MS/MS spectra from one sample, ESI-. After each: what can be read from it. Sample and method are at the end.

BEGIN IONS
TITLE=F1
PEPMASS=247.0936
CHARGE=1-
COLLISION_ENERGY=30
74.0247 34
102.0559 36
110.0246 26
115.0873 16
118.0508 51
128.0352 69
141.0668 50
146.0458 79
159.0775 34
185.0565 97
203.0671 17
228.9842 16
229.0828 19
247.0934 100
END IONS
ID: C9H15N2O6-; most likely C9H16N2O6 as [M-H]-. No structure assigned. Confidence 0.96. tR 0.8 min.
Peak formulas, by exact mass: m/z 247.0934 C9H15N2O6- precursor; m/z 229.0828 C9H13N2O5-; m/z 203.0671 C7H11N2O5-; m/z 185.0565 C7H9N2O4-; m/z 159.0775 C6H11N2O3-; m/z 146.0458 C5H8NO4-; m/z 141.0668 C6H9N2O2-; m/z 128.0352 C5H6NO3-; m/z 118.0508 C4H8NO3-; m/z 115.0873 C5H11N2O-; m/z 110.0246 C5H4NO2-; m/z 102.0559 C4H8NO2-; m/z 74.0247 C2H4NO2-
Candidates for C9H16N2O6 [M-H]-, with the chance of each: Thr-Glu, CC(O)C(N)C(=O)NC(CCC(=O)O)C(=O)O, p=18%; Glu-Thr, CC(O)C(NC(=O)C(N)CCC(=O)O)C(=O)O, p=12%; something else, p=70%

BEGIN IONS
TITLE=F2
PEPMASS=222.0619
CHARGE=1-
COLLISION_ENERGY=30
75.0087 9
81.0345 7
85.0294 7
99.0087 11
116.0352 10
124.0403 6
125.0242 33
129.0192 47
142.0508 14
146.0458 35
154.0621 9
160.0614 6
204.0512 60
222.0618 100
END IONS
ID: C7H12NO7-; most likely C7H13NO7 as [M-H]-. No structure assigned. Confidence 1.00. tR 0.8 min.
Peak formulas, by exact mass: m/z 222.0618 C7H12NO7- precursor; m/z 204.0512 C7H10NO6-; m/z 160.0614 C6H10NO4-; m/z 146.0458 C5H8NO4-; m/z 142.0508 C6H8NO3-; m/z 129.0192 C5H5O4-; m/z 125.0242 C6H5O3-; m/z 124.0403 C6H6NO2-; m/z 116.0352 C4H6NO3-; m/z 99.0087 C4H3O3-; m/z 85.0294 C4H5O2-; m/z 81.0345 C5H5O-; m/z 75.0087 C2H3O3-
Candidates for C7H13NO7 [M-H]-, with the chance of each: NC(CC(O)C(O)C(O)C(=O)O)C(=O)O (in silico), p=19%; NC(C(=O)O)C(O)CC(O)C(O)C(=O)O (in silico), p=3%; something else, p=78%

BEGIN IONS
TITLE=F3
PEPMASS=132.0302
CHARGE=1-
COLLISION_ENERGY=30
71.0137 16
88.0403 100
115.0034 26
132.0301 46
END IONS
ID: C4H7NO4, seen as [M-H]-; assigned to Aspartic acid, NC(CC(=O)O)C(=O)O. Confidence 0.97. tR 0.8 min.
Peak formulas, by exact mass: m/z 132.0301 C4H6NO4- precursor; m/z 115.0034 C4H3O4-; m/z 88.0403 C3H6NO2-; m/z 71.0137 C3H3O2-
Candidates for C4H7NO4 [M-H]-, with the chance of each: Aspartic acid, NC(CC(=O)O)C(=O)O, p=97%; something else, p=3%

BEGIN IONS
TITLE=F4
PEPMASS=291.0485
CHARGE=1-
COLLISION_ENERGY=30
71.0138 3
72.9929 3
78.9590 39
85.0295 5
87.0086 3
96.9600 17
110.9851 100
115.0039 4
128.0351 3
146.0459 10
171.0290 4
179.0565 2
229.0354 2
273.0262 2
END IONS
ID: Ion formula C7H16O10P-; adduct and structure open. Confidence 0.99. tR 0.8 min.
Peak formulas, by exact mass: m/z 110.9851 CH4O4P-; m/z 85.0295 C4H5O2-; m/z 78.9590 O3P-

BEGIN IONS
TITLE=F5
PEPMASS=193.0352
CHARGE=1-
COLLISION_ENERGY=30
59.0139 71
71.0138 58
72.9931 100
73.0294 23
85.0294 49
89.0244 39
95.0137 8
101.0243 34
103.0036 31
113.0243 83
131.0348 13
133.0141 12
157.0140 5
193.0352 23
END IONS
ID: Ion formula C6H9O7-; adduct and structure open. Confidence 1.00. tR 0.8 min.
Peak formulas, by exact mass: m/z 193.0352 C6H9O7- precursor; m/z 157.0140 C6H5O5-; m/z 133.0141 C4H5O5-; m/z 131.0348 C5H7O4-; m/z 113.0243 C5H5O3-; m/z 103.0036 C3H3O4-; m/z 101.0243 C4H5O3-; m/z 95.0137 C5H3O2-; m/z 89.0244 C3H5O3-; m/z 85.0294 C4H5O2-; m/z 73.0294 C3H5O2-; m/z 72.9931 C2HO3-; m/z 71.0138 C3H3O2-; m/z 59.0139 C2H3O2-

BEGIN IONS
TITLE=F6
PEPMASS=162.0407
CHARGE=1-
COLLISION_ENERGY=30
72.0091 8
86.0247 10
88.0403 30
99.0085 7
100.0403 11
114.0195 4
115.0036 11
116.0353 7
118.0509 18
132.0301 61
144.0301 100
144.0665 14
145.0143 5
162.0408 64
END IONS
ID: Ion formula C5H8NO5-; adduct and structure open. Confidence 1.00. tR 0.8 min.
Peak formulas, by exact mass: m/z 162.0408 C5H8NO5- precursor; m/z 145.0143 C5H5O5-; m/z 144.0301 C5H6NO4-; m/z 132.0301 C4H6NO4-; m/z 118.0509 C4H8NO3-; m/z 116.0353 C4H6NO3-; m/z 115.0036 C4H3O4-; m/z 114.0195 C4H4NO3-; m/z 100.0403 C4H6NO2-; m/z 99.0085 C4H3O3-; m/z 88.0403 C3H6NO2-; m/z 86.0247 C3H4NO2-; m/z 72.0091 C2H2NO2-

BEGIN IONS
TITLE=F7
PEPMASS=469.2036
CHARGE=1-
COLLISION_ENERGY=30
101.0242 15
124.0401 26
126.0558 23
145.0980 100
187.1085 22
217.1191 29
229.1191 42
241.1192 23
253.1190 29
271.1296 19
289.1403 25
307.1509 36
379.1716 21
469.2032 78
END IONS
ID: C18H33N2O12-; most likely C18H34N2O12 as [M-H]-. No structure assigned. Confidence 0.97. tR 0.7 min.
Peak formulas, by exact mass: m/z 469.2032 C18H33N2O12- precursor; m/z 379.1716 C15H27N2O9-; m/z 307.1509 C12H23N2O7-; m/z 289.1403 C12H21N2O6-; m/z 271.1296 C12H19N2O5-; m/z 253.1190 C12H17N2O4-; m/z 241.1192 C11H17N2O4-; m/z 229.1191 C10H17N2O4-; m/z 217.1191 C9H17N2O4-; m/z 187.1085 C8H15N2O3-; m/z 145.0980 C6H13N2O2-; m/z 126.0558 C6H8NO2-; m/z 124.0401 C6H6NO2-; m/z 101.0242 C4H5O3-
Candidates for C18H34N2O12 [M-H]-, with the chance of each: NC(CCCCNCC(=O)C(O)C(OC1OC(CO)C(O)C(O)C1O)C(O)CO)C(=O)O, p=13%; NC(CCCCNCC1(O)OCC(O)C(OC2OC(CO)C(O)C(O)C2O)C1O)C(=O)O, p=7%; O=C(O)C(CCCCNCC(=O)C(O)C(O)C(O)CO)NCC(=O)C(O)C(O)C(O)CO, p=6%; something else, p=74%

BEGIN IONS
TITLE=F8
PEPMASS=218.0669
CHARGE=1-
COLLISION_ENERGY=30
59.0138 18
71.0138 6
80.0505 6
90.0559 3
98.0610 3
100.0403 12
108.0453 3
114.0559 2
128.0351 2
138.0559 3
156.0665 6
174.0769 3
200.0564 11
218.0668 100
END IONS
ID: C8H12NO6-; most likely C8H13NO6 as [M-H]-. No structure assigned. Confidence 1.00. tR 0.8 min.
Peak formulas, by exact mass: m/z 218.0668 C8H12NO6- precursor; m/z 200.0564 C8H10NO5-; m/z 174.0769 C7H12NO4-; m/z 156.0665 C7H10NO3-; m/z 138.0559 C7H8NO2-; m/z 128.0351 C5H6NO3-; m/z 114.0559 C5H8NO2-; m/z 108.0453 C6H6NO-; m/z 100.0403 C4H6NO2-; m/z 98.0610 C5H8NO-; m/z 90.0559 C3H8NO2-; m/z 80.0505 C5H6N-; m/z 71.0138 C3H3O2-; m/z 59.0138 C2H3O2-

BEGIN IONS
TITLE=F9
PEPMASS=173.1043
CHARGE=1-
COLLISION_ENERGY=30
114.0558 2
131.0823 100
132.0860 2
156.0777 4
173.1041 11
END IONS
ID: C6H14N4O2, seen as [M-H]-; assigned to Arginine, NC(N)=NCCCC(N)C(=O)O. Confidence 0.92. tR 0.7 min.
Peak formulas, by exact mass: m/z 173.1041 C6H13N4O2- precursor; m/z 156.0777 C6H10N3O2-; m/z 131.0823 C5H11N2O2-
Candidates for C6H14N4O2 [M-H]-, with the chance of each: Arginine, NC(N)=NCCCC(N)C(=O)O, p=92%; something else, p=8%

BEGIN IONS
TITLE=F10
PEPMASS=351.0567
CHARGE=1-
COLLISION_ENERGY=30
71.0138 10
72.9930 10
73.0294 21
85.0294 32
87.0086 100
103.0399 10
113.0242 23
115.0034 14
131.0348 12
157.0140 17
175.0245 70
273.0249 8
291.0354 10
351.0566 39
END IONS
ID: Ion formula C12H15O12-; adduct and structure open. Confidence 1.00. tR 0.8 min.
Peak formulas, by exact mass: m/z 351.0566 C12H15O12- precursor; m/z 291.0354 C10H11O10-; m/z 273.0249 C10H9O9-; m/z 175.0245 C6H7O6-; m/z 157.0140 C6H5O5-; m/z 131.0348 C5H7O4-; m/z 115.0034 C4H3O4-; m/z 113.0242 C5H5O3-; m/z 103.0399 C4H7O3-; m/z 87.0086 C3H3O3-; m/z 85.0294 C4H5O2-; m/z 73.0294 C3H5O2-; m/z 72.9930 C2HO3-; m/z 71.0138 C3H3O2-

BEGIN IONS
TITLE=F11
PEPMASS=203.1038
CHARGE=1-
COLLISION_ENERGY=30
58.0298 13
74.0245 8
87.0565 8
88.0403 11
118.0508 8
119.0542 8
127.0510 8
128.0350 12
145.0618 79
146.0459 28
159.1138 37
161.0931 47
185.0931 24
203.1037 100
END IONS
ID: Ion formula C8H15N2O4-; adduct and structure open. Class: Carboxylic acids and derivatives. Confidence 1.00. tR 0.8 min.
Peak formulas, by exact mass: m/z 203.1037 C8H15N2O4- precursor; m/z 185.0931 C8H13N2O3-; m/z 161.0931 C6H13N2O3-; m/z 159.1138 C7H15N2O2-; m/z 146.0459 C5H8NO4-; m/z 145.0618 C5H9N2O3-; m/z 128.0350 C5H6NO3-; m/z 127.0510 C5H7N2O2-; m/z 118.0508 C4H8NO3-; m/z 88.0403 C3H6NO2-; m/z 87.0565 C3H7N2O-; m/z 74.0245 C2H4NO2-; m/z 58.0298 C2H4NO-

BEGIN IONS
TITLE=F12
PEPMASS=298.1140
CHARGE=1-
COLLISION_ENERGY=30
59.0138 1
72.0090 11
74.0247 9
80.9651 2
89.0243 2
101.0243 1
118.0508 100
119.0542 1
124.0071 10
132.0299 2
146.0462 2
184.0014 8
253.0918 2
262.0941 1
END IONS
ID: Ion formula C10H20NO9-; adduct and structure open. Confidence 0.99. tR 0.8 min.
Peak formulas, by exact mass: m/z 118.0508 C4H8NO3-; m/z 74.0247 C2H4NO2-; m/z 72.0090 C2H2NO2-

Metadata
MS platform: Thermo Scientific Q Exactive Plus
MassIVE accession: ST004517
